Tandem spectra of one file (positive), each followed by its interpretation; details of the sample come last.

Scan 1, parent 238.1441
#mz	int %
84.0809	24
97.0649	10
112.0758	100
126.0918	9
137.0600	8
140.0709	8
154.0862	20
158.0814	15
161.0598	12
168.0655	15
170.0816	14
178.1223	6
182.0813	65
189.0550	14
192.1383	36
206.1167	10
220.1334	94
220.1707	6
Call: Fragments: 220.1334 C13H18NO2+, 192.1383 C12H18NO+, 182.0813 C9H12NO3+, 154.0862 C8H12NO2+, 112.0758 C6H10NO+, 84.0809 C5H10N+. Ion formula C13H20NO3+; adduct and structure open. RT = 6.7 min

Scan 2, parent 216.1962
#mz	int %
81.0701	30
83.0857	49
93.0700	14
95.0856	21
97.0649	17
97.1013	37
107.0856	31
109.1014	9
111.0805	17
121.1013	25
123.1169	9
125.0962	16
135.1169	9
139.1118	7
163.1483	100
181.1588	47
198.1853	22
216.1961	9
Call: Ion formula C12H26NO2+; adduct and structure open. RT = 6.8 min

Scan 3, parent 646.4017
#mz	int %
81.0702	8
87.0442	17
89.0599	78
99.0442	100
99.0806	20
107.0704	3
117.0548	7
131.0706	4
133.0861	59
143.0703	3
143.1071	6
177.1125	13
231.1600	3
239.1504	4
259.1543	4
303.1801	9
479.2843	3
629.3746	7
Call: Ion C29H60NO14+, likely [M+NH4]+ of C29H56O14; structure open. RT = 6.8 min.
Possible structures for C29H56O14 [M+NH4]+ (probability): C#CCOCCOCCOCCOCCOCCOCCOCCOCCOCCOCCOCCOCCOCCO, p=21%; other, p=79%

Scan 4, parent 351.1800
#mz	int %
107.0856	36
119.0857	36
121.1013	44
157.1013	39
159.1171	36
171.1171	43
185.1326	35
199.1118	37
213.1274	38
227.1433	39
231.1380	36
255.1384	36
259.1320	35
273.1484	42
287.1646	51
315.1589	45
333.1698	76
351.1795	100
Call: Ion formula C19H27O6+; adduct and structure open. RT = 6.8 min

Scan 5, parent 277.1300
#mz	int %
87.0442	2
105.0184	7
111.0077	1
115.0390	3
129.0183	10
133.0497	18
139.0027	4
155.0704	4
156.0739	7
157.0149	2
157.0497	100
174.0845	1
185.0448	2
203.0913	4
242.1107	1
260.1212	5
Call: [M+H]+ of C12H20O7: Triethyl citrate, CCOC(=O)CC(O)(CC(=O)OCC)C(=O)OCC. Class: Carboxylic acids and derivatives. RT = 6.8 min.
Possible structures for C12H20O7 [M+H]+ (probability): Triethyl citrate, CCOC(=O)CC(O)(CC(=O)OCC)C(=O)OCC, p=93%; other, p=7%

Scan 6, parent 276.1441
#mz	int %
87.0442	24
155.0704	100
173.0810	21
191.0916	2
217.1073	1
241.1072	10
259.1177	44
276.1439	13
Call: Ion formula C12H22NO6+; adduct and structure open. RT = 6.9 min

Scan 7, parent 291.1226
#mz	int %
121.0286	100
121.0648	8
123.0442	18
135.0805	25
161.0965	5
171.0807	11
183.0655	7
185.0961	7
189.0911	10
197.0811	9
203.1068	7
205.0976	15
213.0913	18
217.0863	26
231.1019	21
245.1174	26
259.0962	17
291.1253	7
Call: Ion C16H19O5+, likely [M+H]+ of C16H18O5; structure open. RT = 6.9 min

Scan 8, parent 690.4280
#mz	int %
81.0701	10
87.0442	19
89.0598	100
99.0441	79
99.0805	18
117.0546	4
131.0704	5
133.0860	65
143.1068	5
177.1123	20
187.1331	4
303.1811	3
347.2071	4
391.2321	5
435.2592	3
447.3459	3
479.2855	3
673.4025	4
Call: Ion C31H64NO15+, likely [M+NH4]+ of C31H60O15; structure open. RT = 6.9 min.
Possible structures for C31H60O15 [M+NH4]+ (probability): C#CCOCCOCCOCCOCCOCCOCCOCCOCCOCCOCCOCCOCCOCCOCCO, p=19%; C=CC(=O)OCCOCCOCCOCCOCCOCCOCCOCCOCCOCCOCCOCCOCCOCC, p=6%; other, p=75%

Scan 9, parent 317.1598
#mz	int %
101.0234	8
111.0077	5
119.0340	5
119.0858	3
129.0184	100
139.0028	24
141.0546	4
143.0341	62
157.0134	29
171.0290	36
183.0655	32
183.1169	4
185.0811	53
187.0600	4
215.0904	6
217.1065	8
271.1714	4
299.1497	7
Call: Ion formula C15H25O7+; adduct and structure open. RT = 6.9 min

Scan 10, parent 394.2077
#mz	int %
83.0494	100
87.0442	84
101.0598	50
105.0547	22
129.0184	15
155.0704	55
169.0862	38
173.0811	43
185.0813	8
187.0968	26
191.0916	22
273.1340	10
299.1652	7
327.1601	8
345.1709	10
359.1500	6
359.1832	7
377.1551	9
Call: Ion C17H32NO9+, likely [M+NH4]+ of C17H28O9; structure open. RT = 6.9 min.
Possible structures for C17H28O9 [M+NH4]+ (probability): CCC(O)CC(=O)OC(C)CC(=O)OC(C)CC(=O)OC(C)CC(=O)O (in silico), p=9%; COC(=O)CC(C)OC(=O)CC(C)OC(=O)CC(C)OC(=O)CC(C)O (in silico), p=3%; other, p=88%

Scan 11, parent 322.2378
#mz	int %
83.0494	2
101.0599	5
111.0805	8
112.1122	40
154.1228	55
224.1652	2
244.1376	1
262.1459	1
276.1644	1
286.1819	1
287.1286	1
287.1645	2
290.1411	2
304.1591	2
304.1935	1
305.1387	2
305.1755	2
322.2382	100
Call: Fragment formulas: 154.1228 C9H16NO+, 112.1122 C7H14N+, 111.0805 C7H11O+, 101.0599 C5H9O2+. Ion formula C19H32NO3+; adduct and structure open. RT = 6.9 min

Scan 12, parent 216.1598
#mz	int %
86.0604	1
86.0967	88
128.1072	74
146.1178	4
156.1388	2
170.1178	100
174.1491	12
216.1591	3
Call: Assigned ions: 170.1178 C9H16NO2+, 86.0967 C5H12N+. [M+H]+ of C11H21NO3: Ethyl 3-(N-butylacetamido)propionate, CCCCN(CCC(=O)OCC)C(C)=O. RT = 6.9 min.
Possible structures for C11H21NO3 [M+H]+ (probability): Ethyl 3-(N-butylacetamido)propionate, CCCCN(CCC(=O)OCC)C(C)=O, p=96%; other, p=4%

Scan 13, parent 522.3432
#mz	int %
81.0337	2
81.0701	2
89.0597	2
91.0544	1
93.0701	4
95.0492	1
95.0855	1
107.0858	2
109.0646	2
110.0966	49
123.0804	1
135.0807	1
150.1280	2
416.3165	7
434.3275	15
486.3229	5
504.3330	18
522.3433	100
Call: Ion formula C29H48NO7+; adduct and structure open. RT = 7.0 min

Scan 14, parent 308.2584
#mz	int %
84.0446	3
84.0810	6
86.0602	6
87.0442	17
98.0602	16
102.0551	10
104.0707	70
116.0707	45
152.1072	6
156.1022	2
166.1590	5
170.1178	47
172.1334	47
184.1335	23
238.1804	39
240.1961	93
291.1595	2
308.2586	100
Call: Ion formula C19H34NO2+; adduct and structure open. RT = 7.0 min

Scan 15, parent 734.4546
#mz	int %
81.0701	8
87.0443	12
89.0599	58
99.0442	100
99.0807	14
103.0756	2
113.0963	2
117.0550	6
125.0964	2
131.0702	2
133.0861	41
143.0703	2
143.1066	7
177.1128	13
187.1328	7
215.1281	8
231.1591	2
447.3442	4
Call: Assigned ions: 99.0442 C5H7O2+, 89.0599 C4H9O2+. Ion C33H68NO16+, likely [M+NH4]+ of C33H64O16; structure open. RT = 7.0 min

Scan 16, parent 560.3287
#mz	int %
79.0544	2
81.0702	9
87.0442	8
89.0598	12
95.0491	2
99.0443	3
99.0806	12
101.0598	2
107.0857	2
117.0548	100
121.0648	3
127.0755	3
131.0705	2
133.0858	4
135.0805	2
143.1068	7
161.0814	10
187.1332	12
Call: Ion C24H50NO13+, likely [M+NH4]+ of C24H46O13; structure open. RT = 7.0 min

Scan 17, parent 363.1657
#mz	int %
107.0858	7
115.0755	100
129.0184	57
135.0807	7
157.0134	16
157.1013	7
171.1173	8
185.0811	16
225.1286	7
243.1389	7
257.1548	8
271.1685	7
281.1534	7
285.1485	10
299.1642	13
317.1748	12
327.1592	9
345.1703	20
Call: Ion C16H27O9+, likely [M+H]+ of C16H26O9; structure open. RT = 7.0 min

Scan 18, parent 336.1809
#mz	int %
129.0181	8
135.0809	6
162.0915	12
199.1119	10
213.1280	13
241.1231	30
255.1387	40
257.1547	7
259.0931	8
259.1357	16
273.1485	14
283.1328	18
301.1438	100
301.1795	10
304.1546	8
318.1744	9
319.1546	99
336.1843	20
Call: Ion C18H26NO5+, likely [M+NH4]+ of C18H22O5; structure open. RT = 7.0 min

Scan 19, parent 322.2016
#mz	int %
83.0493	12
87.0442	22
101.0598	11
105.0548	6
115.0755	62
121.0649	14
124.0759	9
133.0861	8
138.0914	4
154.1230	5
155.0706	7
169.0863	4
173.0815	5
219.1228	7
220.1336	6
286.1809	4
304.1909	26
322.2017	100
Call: Peaks explained: 304.1909 C18H26NO3+, 115.0755 C6H11O2+, 87.0442 C4H7O2+. Ion formula C18H28NO4+; adduct and structure open. RT = 7.0 min

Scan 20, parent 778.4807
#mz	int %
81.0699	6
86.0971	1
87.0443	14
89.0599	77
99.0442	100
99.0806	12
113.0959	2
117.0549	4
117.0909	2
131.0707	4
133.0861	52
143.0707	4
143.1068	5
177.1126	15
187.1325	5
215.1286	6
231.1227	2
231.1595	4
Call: Ion C35H72NO17+, likely [M+NH4]+ of C35H68O17; structure open. RT = 7.0 min.
Possible structures for C35H68O17 [M+NH4]+ (probability): C#CCOCCOCCOCCOCCOCCOCCOCCOCCOCCOCCOCCOCCOCCOCCOCCOCCO, p=16%; other, p=84%

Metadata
Source given for the study: environmental samples
Acquired on: Q Exactive
Study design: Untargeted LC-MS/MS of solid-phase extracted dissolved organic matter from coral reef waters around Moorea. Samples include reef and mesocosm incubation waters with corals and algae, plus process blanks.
Extract: solid-phase extraction (PPL)
Setting: coral reef, Moorea
Material: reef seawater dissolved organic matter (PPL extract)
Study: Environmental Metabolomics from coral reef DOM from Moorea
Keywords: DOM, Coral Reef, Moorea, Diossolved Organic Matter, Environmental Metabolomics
